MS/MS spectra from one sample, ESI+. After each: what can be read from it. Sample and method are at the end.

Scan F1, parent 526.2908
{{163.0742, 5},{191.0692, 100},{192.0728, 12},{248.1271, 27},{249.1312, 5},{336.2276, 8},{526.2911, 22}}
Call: Likely formula C29H39N3O6 ([M+H]+, ion C29H40N3O6+). (p = 0.99). tR 4.4 min.
Candidates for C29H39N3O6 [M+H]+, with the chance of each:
  0.21 COc1ccc(C=CC(=O)NCCCCNCCCNC(=O)C=Cc2ccc(OC)c(OC)c2)cc1OC (in silico)
  0.79 other
Peak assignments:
  163.0742: C10H11O2+
  191.0692: C11H11O3+
  248.1271: C14H18NO3+
  526.2911: C29H40N3O6+ precursor

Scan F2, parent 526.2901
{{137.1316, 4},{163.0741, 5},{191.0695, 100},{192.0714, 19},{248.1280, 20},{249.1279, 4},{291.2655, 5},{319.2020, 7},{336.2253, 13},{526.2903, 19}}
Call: Likely formula C29H39N3O6 ([M+H]+, ion C29H40N3O6+). (p = 0.96). tR 4.4 min.
Candidates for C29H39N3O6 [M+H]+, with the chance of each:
  0.21 COc1ccc(C=CC(=O)NCCCCNCCCNC(=O)C=Cc2ccc(OC)c(OC)c2)cc1OC (in silico)
  0.79 other
Peak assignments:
  137.1316: C10H17+
  163.0741: C10H11O2+
  191.0695: C11H11O3+
  248.1280: C14H18NO3+
  249.1279: C18H17O+
  291.2655: C20H35O+
  336.2253: C18H30N3O3+
  526.2903: C29H40N3O6+ precursor

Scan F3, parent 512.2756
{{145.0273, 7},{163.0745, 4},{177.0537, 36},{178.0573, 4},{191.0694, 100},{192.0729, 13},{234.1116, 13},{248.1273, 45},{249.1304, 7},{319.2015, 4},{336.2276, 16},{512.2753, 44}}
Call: Likely formula C28H37N3O6 ([M+H]+, ion C28H38N3O6+). (p = 1.00). tR 4.2 min.
Candidates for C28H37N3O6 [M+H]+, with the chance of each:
  0.09 COc1cc(C=CC(=O)NCCCCNCCCNC(=O)C=Cc2ccc(OC)c(OC)c2)ccc1O (in silico)
  0.04 COc1cc(C=CC(=O)NCCCNCCCCNC(=O)C=Cc2ccc(OC)c(OC)c2)ccc1O (in silico)
  0.87 other
Peak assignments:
  145.0273: C9H5O2+
  163.0745: C10H11O2+
  177.0537: C10H9O3+
  191.0694: C11H11O3+
  234.1116: C13H16NO3+
  248.1273: C14H18NO3+
  512.2753: C28H38N3O6+ precursor

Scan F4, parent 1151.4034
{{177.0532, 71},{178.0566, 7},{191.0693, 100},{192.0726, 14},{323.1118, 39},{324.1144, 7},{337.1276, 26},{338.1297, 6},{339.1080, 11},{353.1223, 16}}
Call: Unassigned. tR 4.1 min.

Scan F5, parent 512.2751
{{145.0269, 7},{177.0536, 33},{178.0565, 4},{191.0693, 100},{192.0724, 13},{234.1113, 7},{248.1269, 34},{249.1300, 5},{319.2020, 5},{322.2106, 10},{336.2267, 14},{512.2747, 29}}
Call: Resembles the [M+H]+ spectrum of Di-feruloyl-spermidine (COc1cc(C=CC(=O)NCCCCNCCCNC(=O)C=Cc2ccc(O)c(OC)c2)ccc1O, m/z 498.2599); the precursor differs by +CH2. Formula C28H37N3O6, [M+H]+. The scaffold is a hypothesis. tR 4.1 min.
Peak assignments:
  145.0269: C9H5O2+
  177.0536: C10H9O3+
  191.0693: C11H11O3+
  234.1113: C13H16NO3+
  248.1269: C14H18NO3+
  322.2106: C17H28N3O3+
  336.2267: C18H30N3O3+
  512.2747: C28H38N3O6+ precursor

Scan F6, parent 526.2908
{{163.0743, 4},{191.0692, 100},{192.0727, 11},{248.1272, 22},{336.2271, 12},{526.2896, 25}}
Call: Likely formula C29H39N3O6 ([M+H]+, ion C29H40N3O6+). (p = 0.99). tR 4.3 min.
Candidates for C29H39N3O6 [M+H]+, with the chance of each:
  0.21 COc1ccc(C=CC(=O)NCCCCNCCCNC(=O)C=Cc2ccc(OC)c(OC)c2)cc1OC (in silico)
  0.79 other
Peak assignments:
  163.0743: C10H11O2+
  191.0692: C11H11O3+
  248.1272: C14H18NO3+
  526.2896: C29H40N3O6+ precursor

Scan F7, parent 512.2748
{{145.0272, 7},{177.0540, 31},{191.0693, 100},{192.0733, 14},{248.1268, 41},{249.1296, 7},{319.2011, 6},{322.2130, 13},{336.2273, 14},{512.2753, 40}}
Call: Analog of Di-feruloyl-spermidine (COc1cc(C=CC(=O)NCCCCNCCCNC(=O)C=Cc2ccc(O)c(OC)c2)ccc1O); mass difference +14.0157, +CH2. That gives C28H37N3O6 ([M+H]+). Suggests one more CH2 (methylated form or homolog). Treat the relationship as a lead only. tR 4.0 min.
Peak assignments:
  145.0272: C9H5O2+
  177.0540: C10H9O3+
  191.0693: C11H11O3+
  248.1268: C14H18NO3+
  512.2753: C28H38N3O6+ precursor

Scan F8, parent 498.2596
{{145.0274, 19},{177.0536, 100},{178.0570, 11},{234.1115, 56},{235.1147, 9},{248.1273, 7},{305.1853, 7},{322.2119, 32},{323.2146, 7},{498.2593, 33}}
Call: Neutral formula C27H35N3O6 ([M+H]+); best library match Di-feruloyl-spermidine, SMILES O(C)c1cc(C=CC(=O)NCCCCNCCCNC(=O)C=Cc2ccc(O)c(OC)c2)ccc1O. Regioisomers cannot be ruled out by MS2. (Benzenoids / Phenols). tR 4.0 min.
Peak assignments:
  145.0274: C9H5O2+
  177.0536: C10H9O3+ feruloyl acylium
  234.1115: C13H16NO3+
  498.2593: C27H36N3O6+ precursor

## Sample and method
Source given for the study: food metagenome
Acquired on: maXis
Extract: ethanol-water
Material: food
Method: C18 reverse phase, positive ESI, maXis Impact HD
Project: GFOP - Food - Plate1-26;28
Repository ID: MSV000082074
